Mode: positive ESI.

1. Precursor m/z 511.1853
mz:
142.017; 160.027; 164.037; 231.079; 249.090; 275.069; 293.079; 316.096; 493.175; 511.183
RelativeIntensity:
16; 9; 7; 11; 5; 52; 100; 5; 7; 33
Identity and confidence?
Formula only (level 4): ion C28H32O7P+; adduct uncertain. tR 1.0 min.
Annotated peaks: 511.183 = precursor | 493.175 = C28H30O6P+ | 293.079 = C18H13O4+ | 275.069 = C18H11O3+ | 249.090 = C17H13O2+ | 231.079 = C17H11O+

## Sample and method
Species: Cucumis melo
Instrument: Q Exactive
Preparation in this study: Radicles extracted with methanol; C18 UHPLC (Kinetex 50x2 mm) with water/acetonitrile + 0.1% formic acid gradient; Q-Exactive positive-mode data-dependent MS/MS.
Treatment: TasA
Material: seed radicle
Data set: Bacterized roots 3 (missing samples)
